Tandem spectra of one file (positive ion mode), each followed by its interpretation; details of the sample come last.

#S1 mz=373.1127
53.0395:4 79.0549:4[C6H7+] 85.0290:6[C4H5O2+] 95.0134:3[C5H3O2+] 95.0495:5[C6H7O+] 105.0339:100[C7H5O+] 105.0703:3 107.0494:4 123.0441:5[C7H7O2+] 137.0596:5 141.0183:5[C6H5O4+] 147.0442:3 151.1120:4 153.0545:3 162.0679:3 163.0754:3 170.0577:3 175.0755:4 179.0703:28[C10H11O3+] 197.0810:9[C10H13O4+] 341.1017:4 341.1394:5
Which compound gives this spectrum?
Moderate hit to 6-(3-benzoyloxy-2-hydroxypropoxy)-3,4,5-trihydroxyoxane-2-carboxylic acid, O=C(OCC(O)COC1OC(C(=O)O)C(O)C(O)C1O)c1ccccc1; C16H20O10 as [M+H]+. The formula is firmer than the structure. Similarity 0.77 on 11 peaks. CE 27.5.

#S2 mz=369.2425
67.0551:32[C5H7+] 79.0549:19[C6H7+] 81.0706:29[C6H9+] 91.0549:20[C7H7+] 93.0706:18[C7H9+] 95.0861:37[C7H11+] 105.0702:15[C8H9+] 109.1016:13[C8H13+] 119.0860:10[C9H11+] 121.1014:11[C9H13+] 131.0860:16[C10H11+] 139.0391:100[C7H7O3+] 145.1015:10[C11H13+] 159.1172:10[C12H15+] 163.0391:24[C9H7O3+] 167.0706:27[C9H11O3+] 191.0707:12[C11H11O3+] 203.0702:19[C12H11O3+] 205.0860:17[C12H13O3+] 217.0862:16[C13H13O3+] 243.2113:19[C18H27+] 369.2424:73[C24H33O3+ (precursor)]
Which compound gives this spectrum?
The ion is C24H33O3+. Estimated probability 0.98. CE 27.5.
Chance of each structure for C24H34O4 [M+H-H2O]+: Moniliferanone A, CCCCCC=CCC=CCC=CCCCCC(=O)c1c(O)cc(O)cc1O: 0.12; something else: 0.88

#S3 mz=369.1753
55.0551:12[C4H7+] 59.0500:11[C3H7O+] 69.0342:30[C4H5O+] 71.0499:8[C4H7O+] 73.0656:100[C4H9O+] 81.0342:14[C5H5O+] 83.0499:12[C5H7O+] 85.0291:41[C4H5O2+] 89.0602:8[C4H9O2+] 97.0290:26[C5H5O2+] 101.0602:20[C5H9O2+] 105.0703:7[C8H9+] 109.0286:9[C6H5O2+] 119.0705:10[C5H11O3+] 123.0441:9[C7H7O2+] 127.0393:24[C6H7O3+] 145.0494:12[C6H9O4+] 147.0441:10[C9H7O2+] 155.0709:7[C8H11O3+] 167.0701:14[C9H11O3+] 194.0936:33[C11H14O3+•] 207.0773:8
Which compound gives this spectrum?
C15H29O10+; most likely C15H28O10 as [M+H]+. No structure assigned. Estimated probability 0.96. CE 27.5.

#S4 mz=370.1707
53.0394:7[C4H5+] 59.0501:100[C3H7O+] 61.0291:7[C2H5O2+] 69.0344:36[C4H5O+] 70.9668:5 71.0499:5[C4H7O+] 77.0603:5[C3H9O2+] 81.0342:20[C5H5O+] 85.0291:77[C4H5O2+] 87.0447:23[C4H7O2+] 97.0290:83[C5H5O2+] 99.0444:7[C5H7O2+] 105.0551:42[C4H9O3+] 109.0287:27[C6H5O2+] 127.0392:64[C6H7O3+] 145.0497:54[C6H9O4+] 147.0440:9[C9H7O2+] 163.0601:5[C6H11O5+] 185.0809:8[C9H13O4+] 190.0323:25 231.0861:30 249.0977:12[C10H17O7+]
Which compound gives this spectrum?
C14H28NO10+; most likely C14H24O10 as [M+NH4]+. No structure assigned. Estimated probability 0.96. CE 27.5.

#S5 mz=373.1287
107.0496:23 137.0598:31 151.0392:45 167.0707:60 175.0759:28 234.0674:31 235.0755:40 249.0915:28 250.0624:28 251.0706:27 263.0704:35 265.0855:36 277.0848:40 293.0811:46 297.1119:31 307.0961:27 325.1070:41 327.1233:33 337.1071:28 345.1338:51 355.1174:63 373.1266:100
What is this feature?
Not annotated. CE 27.5.

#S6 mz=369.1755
53.0395:3 55.0552:14[C4H7+] 57.0342:4 61.0293:3 69.0344:16[C4H5O+] 71.0499:7[C4H7O+] 73.0656:100[C4H9O+] 81.0341:6[C5H5O+] 83.0499:12[C5H7O+] 85.0291:36[C4H5O2+] 89.0603:6[C4H9O2+] 97.0290:23[C5H5O2+] 99.0443:3 101.0602:23[C5H9O2+] 107.0707:6[C4H11O3+] 109.0288:8[C6H5O2+] 119.0706:10[C5H11O3+] 127.0393:17[C6H7O3+] 145.0498:10[C6H9O4+] 207.0641:3 245.1024:3 251.1132:4
Identity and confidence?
C15H29O10+; most likely C15H28O10 as [M+H]+. No structure assigned. Estimated probability 0.99. CE 27.5.

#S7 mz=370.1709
69.0342:2 71.0499:23[C4H7O+] 85.0291:6[C4H5O2+] 95.0496:4 97.0289:4 113.0602:20[C6H9O2+] 119.0493:3 124.0396:2 131.0704:31[C6H11O3+] 145.0494:2 145.0860:100[C7H13O3+] 147.0441:11[C9H7O2+] 173.0811:11[C8H13O4+] 191.0916:14[C8H15O5+]
Best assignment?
C14H28NO10+; most likely C14H24O10 as [M+NH4]+. No structure assigned. Class: Fatty Acyls. Estimated probability 0.98. CE 27.5.

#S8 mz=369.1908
69.0343:11[C4H5O+] 83.0497:7[C5H7O+] 85.0291:21[C4H5O2+] 91.0548:8[C7H7+] 93.0703:8[C7H9+] 105.0704:32[C8H9+] 107.0859:8[C8H11+] 119.0860:18[C9H11+] 121.1015:5[C9H13+] 123.0808:5[C8H11O+] 133.0648:6[C9H9O+] 133.1013:11[C10H13+] 145.1013:9[C11H13+] 147.0806:6[C10H11O+] 147.1170:14[C11H15+] 159.1171:7[C12H15+] 161.0962:15[C11H13O+] 163.1119:35[C11H15O+] 171.1173:8[C13H15+] 177.1276:26[C12H17O+] 189.1275:12[C13H17O+] 207.1380:100[C13H19O2+]
Which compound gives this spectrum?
The ion is C19H29O7+. Estimated probability 0.99. CE 27.5.

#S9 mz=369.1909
69.0343:9[C4H5O+] 81.0342:5[C5H5O+] 83.0501:7[C5H7O+] 85.0292:9[C4H5O2+] 91.0549:5[C7H7+] 93.0705:6[C7H9+] 105.0704:31[C8H9+] 107.0860:5[C8H11+] 119.0859:12[C9H11+] 121.1015:5[C9H13+] 133.1013:12[C10H13+] 145.1013:8[C11H13+] 147.0802:5[C10H11O+] 147.1166:7[C11H15+] 159.1171:6[C12H15+] 161.0965:17[C11H13O+] 163.1120:26[C11H15O+] 171.1165:6[C13H15+] 177.1275:23[C12H17O+] 179.1067:5[C11H15O2+] 189.1270:6[C13H17O+] 207.1381:100[C13H19O2+]
Annotation?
The ion is C19H29O7+. Estimated probability 0.99. CE 27.5.

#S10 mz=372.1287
53.0394:3 56.0502:3 69.0343:12[C4H5O+] 78.0345:15[C5H4N+] 80.0501:3 81.0342:23[C5H5O+] 85.0290:14[C4H5O2+] 96.0449:5[C5H6NO+] 97.0289:8[C5H5O2+] 99.0446:4[C5H7O2+] 106.0292:73[C6H4NO+] 109.0288:15[C6H5O2+] 123.0442:3 124.0395:100[C6H6NO2+] 127.0391:11[C6H7O3+] 154.0502:5[C7H8NO3+] 166.0503:2 177.0547:6[C10H9O3+] 211.1082:2 232.0606:3 250.0711:33[C12H12NO5+] 268.0816:35[C12H14NO6+]
What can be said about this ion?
C16H22NO9+; most likely C16H21NO9 as [M+H]+. No structure assigned. Estimated probability 0.98. CE 27.5.
Chance of each structure for C16H21NO9 [M+H]+: CC(C)(OC1OC(COC(=O)c2cccnc2)C(O)C(O)C1O)C(=O)O (in silico): 0.11; something else: 0.89

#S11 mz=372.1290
53.0395:4 69.0344:11[C4H5O+] 78.0346:16[C5H4N+] 80.0501:2 81.0342:20[C5H5O+] 85.0291:11[C4H5O2+] 96.0449:4[C5H6NO+] 97.0289:6[C5H5O2+] 99.0449:3 106.0292:72[C6H4NO+] 109.0288:13[C6H5O2+] 124.0396:100[C6H6NO2+] 127.0392:9[C6H7O3+] 137.0598:2 166.0505:2 232.0612:5 250.0712:33[C12H12NO5+] 268.0816:34[C12H14NO6+] 286.0928:3
Annotation?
C16H22NO9+; most likely C16H21NO9 as [M+H]+. No structure assigned. Estimated probability 0.99. CE 27.5.
Chance of each structure for C16H21NO9 [M+H]+: CC(C)(OC1OC(COC(=O)c2cccnc2)C(O)C(O)C1O)C(=O)O (in silico): 0.11; something else: 0.89

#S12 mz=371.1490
167.0705:12[C9H11O3+] 241.0866:14[C15H13O3+] 249.0909:16[C17H13O2+] 251.0705:16[C16H11O3+] 252.0782:45[C16H12O3+•] 253.0859:12[C16H13O3+] 265.0864:18[C17H13O3+] 267.1023:17[C17H15O3+] 280.0739:16[C17H12O4+•] 284.1041:12[C17H16O4+•] 285.1121:25[C17H17O4+ (loss of C4H6O2)] 293.1176:14[C19H17O3+ (loss of C2H6O3)] 295.0963:27[C18H15O4+ (loss of C3H8O2)] 296.1046:31[C18H16O4+•] 297.1127:16[C18H17O4+ (loss of C3H6O2)] 311.1281:14[C19H19O4+ (loss of C2H4O2)] 321.1125:16[C20H17O4+ (loss of CH6O2)] 327.1228:48[C19H19O5+ (loss of C2H4O)] 339.1230:100[C20H19O5+ (loss of CH4O)] 343.1542:21[C20H23O5+ (loss of CO)] 353.1378:13 371.1492:94[C21H23O6+ (precursor)]
Best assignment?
The ion is C21H23O6+. Estimated probability 1.00. CE 27.5.

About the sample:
Species named by the depositors: Syzygium hancei
Acquired on: Q Exactive
Data set: Reference metabolome of Syzygium hancei, several tissues, redundant spectra removed
